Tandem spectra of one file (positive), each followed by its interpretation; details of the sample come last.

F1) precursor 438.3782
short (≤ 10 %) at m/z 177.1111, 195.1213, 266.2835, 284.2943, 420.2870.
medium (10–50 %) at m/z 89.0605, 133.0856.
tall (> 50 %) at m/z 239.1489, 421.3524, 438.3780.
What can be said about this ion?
Likely formula C23H48O6 ([M+NH4]+, ion C23H52NO6+). Likely class: Organooxygen compounds. RT = 128 s.
Peak assignments: 438.3780: C23H52NO6+ precursor; 421.3524: C23H49O6+; 239.1489: C10H23O6+; 195.1213: C8H19O5+
Structure candidates for C23H48O6 [M+NH4]+, most likely first: 2-[2-[2-[2-(2-tridecoxyethoxy)ethoxy]ethoxy]ethoxy]ethanol, CCCCCCCCCCCCCOCCOCCOCCOCCOCCO: 0.20; CCCCCCCCCCCC(C)OCCOCCOCCOCCOCCO (in silico): 0.08; CC(C)CC(C)CCCC(C)CCOCCOCCOCCOCCOCCO: 0.03; something else: 0.69

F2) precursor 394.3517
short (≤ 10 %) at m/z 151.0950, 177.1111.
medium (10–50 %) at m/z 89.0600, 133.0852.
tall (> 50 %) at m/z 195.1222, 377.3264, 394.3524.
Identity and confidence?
Likely formula C21H44O5 ([M+NH4]+, ion C21H48NO5+). RT = 131 s.
Peak assignments: 394.3524: C21H48NO5+ precursor; 377.3264: C21H45O5+; 195.1222: C8H19O5+; 151.0950: C6H15O4+
Structure candidates for C21H44O5 [M+NH4]+, most likely first: 2-[2-[2-(2-tridecoxyethoxy)ethoxy]ethoxy]ethanol, CCCCCCCCCCCCCOCCOCCOCCOCCO: 0.26; 2-[2-[2-[2-(11-methyldodecoxy)ethoxy]ethoxy]ethoxy]ethanol, CC(C)CCCCCCCCCCOCCOCCOCCOCCO: 0.03; something else: 0.71

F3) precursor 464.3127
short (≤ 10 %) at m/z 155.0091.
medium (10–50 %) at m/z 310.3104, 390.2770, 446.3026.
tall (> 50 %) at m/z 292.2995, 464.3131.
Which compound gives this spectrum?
[M+H]+ of LPE O-18:2, C23H46NO6P. RT = 132 s.
Peak assignments: 464.3131: C23H47NO6P+ precursor; 446.3026: C23H45NO5P+; 390.2770: C20H41NO4P+; 310.3104: C20H40NO+; 292.2995: C20H38N+; 155.0091: C3H8O5P+

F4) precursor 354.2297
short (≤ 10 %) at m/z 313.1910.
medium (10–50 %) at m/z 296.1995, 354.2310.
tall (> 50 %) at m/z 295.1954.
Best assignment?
Unknown. RT = 137 s

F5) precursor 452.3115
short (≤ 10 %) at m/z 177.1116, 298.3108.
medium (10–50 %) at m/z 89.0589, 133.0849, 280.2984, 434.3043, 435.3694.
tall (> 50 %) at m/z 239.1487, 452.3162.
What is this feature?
Unknown. RT = 147 s

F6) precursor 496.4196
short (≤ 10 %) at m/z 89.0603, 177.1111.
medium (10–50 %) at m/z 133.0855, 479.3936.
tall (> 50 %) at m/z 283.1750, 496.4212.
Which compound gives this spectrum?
Likely formula C26H54O7 ([M+NH4]+, ion C26H58NO7+). Likely class: Organooxygen compounds. RT = 148 s.
Peak assignments: 496.4212: C26H58NO7+ precursor; 479.3936: C26H55O7+; 283.1750: C12H27O7+
Structure candidates for C26H54O7 [M+NH4]+, most likely first: 3,6,9,12,15,18-Hexaoxadotriacontan-1-ol, CCCCCCCCCCCCCCOCCOCCOCCOCCOCCOCCO: 0.30; CCCCCCCCCCCCC(C)OCCOCCOCCOCCOCCOCCO (in silico): 0.07; something else: 0.63

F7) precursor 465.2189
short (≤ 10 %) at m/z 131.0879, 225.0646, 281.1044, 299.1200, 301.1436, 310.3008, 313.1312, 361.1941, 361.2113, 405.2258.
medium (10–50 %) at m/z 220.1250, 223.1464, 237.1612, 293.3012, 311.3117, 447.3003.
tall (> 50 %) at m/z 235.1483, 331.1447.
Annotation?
No annotation. RT = 149 s

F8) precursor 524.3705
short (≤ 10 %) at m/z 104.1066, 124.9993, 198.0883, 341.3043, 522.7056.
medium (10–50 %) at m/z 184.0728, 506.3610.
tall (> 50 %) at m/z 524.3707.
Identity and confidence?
LPC 18:0, C26H54NO7P, [M+H]+; lysophosphatidylcholine by its class-specific fragments. Branching and the place of the chain on the backbone are not determined. RT = 152 s.
Peak assignments: 524.3707: C26H55NO7P+ precursor; 506.3610: C26H53NO6P+; 341.3043: C21H41O3+; 198.0883: C6H17NO4P+; 184.0728: C5H15NO4P+; 124.9993: C2H6O4P+; 104.1066: C5H14NO+

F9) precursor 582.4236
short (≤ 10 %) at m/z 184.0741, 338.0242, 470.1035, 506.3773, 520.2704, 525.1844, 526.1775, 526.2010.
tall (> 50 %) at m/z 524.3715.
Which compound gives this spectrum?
Unknown. RT = 153 s

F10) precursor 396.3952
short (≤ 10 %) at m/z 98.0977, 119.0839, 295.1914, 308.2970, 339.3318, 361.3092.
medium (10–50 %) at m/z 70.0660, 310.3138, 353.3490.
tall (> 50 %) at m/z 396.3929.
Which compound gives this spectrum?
No annotation. RT = 154 s

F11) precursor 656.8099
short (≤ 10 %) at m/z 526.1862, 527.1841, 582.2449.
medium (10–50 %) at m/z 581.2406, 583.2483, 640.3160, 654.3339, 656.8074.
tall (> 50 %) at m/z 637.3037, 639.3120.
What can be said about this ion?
Not annotated. RT = 159 s

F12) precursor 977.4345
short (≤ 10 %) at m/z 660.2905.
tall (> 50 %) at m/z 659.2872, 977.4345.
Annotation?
Unknown. RT = 160 s

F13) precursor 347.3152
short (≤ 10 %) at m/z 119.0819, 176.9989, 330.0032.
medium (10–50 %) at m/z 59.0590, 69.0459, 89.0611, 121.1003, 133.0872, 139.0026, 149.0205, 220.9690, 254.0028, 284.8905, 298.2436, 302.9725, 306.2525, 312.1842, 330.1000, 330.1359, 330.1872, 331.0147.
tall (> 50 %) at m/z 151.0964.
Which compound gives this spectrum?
No confident match or formula. RT = 164 s

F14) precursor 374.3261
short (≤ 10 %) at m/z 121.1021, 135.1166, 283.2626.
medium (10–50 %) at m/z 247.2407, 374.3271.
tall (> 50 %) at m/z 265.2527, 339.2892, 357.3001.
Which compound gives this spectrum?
[M+NH4]+ of MG 18:1, C21H40O4. RT = 173 s.
Peak assignments: 374.3271: C21H44NO4+ precursor; 357.3001: C21H41O4+; 339.2892: C21H39O3+; 283.2626: C18H35O2+; 265.2527: C18H33O+; 247.2407: C18H31+; 135.1166: C10H15+

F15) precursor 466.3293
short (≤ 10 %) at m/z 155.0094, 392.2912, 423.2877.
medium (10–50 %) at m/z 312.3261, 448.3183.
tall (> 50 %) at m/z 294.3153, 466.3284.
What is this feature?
Likely formula C23H48NO6P ([M+H]+, ion C23H49NO6P+). RT = 174 s.
Peak assignments: 466.3284: C23H49NO6P+ precursor; 448.3183: C23H47NO5P+; 423.2877: C21H44O6P+; 392.2912: C20H43NO4P+; 312.3261: C20H42NO+; 294.3153: C20H40N+; 155.0094: C3H8O5P+

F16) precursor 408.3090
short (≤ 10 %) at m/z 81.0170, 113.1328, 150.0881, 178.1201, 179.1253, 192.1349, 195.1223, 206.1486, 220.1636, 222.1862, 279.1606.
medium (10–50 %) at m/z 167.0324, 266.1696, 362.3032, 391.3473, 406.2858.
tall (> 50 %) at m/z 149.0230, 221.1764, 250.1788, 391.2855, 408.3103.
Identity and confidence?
The ion is C24H42NO4+. RT = 185 s.
Peak assignments: 408.3103: C24H42NO4+ precursor; 391.2855: C24H39O4+; 362.3032: C23H40NO2+; 250.1788: C15H24NO2+; 221.1764: C14H23NO+•; 167.0324: C8H7O4+; 149.0230: C8H5O3+; 113.1328: C8H17+; 81.0170: CH5O4+

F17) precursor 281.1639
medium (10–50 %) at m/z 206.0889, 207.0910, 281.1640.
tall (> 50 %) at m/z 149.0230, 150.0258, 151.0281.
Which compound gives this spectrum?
No confident match or formula. RT = 187 s

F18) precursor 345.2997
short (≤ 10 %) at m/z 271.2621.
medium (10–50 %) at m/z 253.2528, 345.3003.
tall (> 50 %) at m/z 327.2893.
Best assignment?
The ion is C20H41O4+. RT = 190 s.
Peak assignments: 345.3003: C20H41O4+ precursor; 327.2893: C20H39O3+; 271.2621: C17H35O2+; 253.2528: C17H33O+

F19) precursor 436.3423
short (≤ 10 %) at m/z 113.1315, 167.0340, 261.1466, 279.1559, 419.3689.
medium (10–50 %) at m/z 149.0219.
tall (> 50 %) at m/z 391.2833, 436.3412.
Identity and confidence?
Likely formula C26H42O4 ([M+NH4]+, ion C26H46NO4+). RT = 210 s.
Peak assignments: 436.3412: C26H46NO4+ precursor; 391.2833: C24H39O4+; 167.0340: C8H7O4+; 149.0219: C8H5O3+; 113.1315: C8H17+

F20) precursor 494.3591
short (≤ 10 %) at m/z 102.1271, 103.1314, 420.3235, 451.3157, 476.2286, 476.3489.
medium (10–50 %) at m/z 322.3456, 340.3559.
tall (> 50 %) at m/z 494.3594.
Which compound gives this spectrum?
[M+H]+ of LPE O-20:1, C25H52NO6P. RT = 235 s.
Peak assignments: 494.3594: C25H53NO6P+ precursor; 476.3489: C25H51NO5P+; 451.3157: C23H48O6P+; 420.3235: C22H47NO4P+; 340.3559: C22H46NO+; 322.3456: C22H44N+; 102.1271: C6H16N+

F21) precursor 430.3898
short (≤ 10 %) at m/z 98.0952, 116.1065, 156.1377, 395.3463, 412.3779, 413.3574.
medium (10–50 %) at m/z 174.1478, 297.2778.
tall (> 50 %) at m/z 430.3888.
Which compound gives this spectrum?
Likely formula C25H51NO4 ([M+H]+, ion C25H52NO4+). RT = 261 s.
Peak assignments: 430.3888: C25H52NO4+ precursor; 412.3779: C25H50NO3+; 297.2778: C19H37O2+; 174.1478: C9H20NO2+; 156.1377: C9H18NO+; 116.1065: C6H14NO+; 98.0952: C6H12N+
Structure candidates for C25H51NO4 [M+H]+, most likely first: CCCCCCCCCCCCCCCC(=O)OC(C)CN(CC(C)O)CC(C)O (in silico): 0.17; something else: 0.83

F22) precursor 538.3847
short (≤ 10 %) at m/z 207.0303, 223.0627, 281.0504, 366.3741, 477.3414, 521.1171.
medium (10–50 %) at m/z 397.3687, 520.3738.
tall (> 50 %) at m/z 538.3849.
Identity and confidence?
Level 3: LPE 22:0 | C27H56NO7P | [M+H]+. RT = 265 s.
Peak assignments: 538.3849: C27H57NO7P+ precursor; 520.3738: C27H55NO6P+; 397.3687: C25H49O3+; 366.3741: C24H48NO+

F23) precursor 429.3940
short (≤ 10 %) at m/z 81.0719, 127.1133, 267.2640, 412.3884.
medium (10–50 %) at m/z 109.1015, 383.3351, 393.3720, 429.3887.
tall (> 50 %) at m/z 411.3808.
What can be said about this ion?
Likely formula C26H52O4 ([M+H]+, ion C26H53O4+). RT = 278 s.
Peak assignments: 429.3887: C26H53O4+ precursor; 411.3808: C26H51O3+; 393.3720: C26H49O2+; 109.1015: C8H13+

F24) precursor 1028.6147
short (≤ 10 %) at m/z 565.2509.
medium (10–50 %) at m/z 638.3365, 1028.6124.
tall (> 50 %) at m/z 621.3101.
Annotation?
No confident match or formula. RT = 280 s

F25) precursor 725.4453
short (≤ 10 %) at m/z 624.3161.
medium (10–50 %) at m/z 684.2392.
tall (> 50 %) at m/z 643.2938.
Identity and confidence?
Unknown. RT = 285 s

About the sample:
Sample origin: Mus musculus
Material: sciatic nerve
Treatment: high-fat diet
Time: 24 weeks of age
Strain: C57BL/6
Study: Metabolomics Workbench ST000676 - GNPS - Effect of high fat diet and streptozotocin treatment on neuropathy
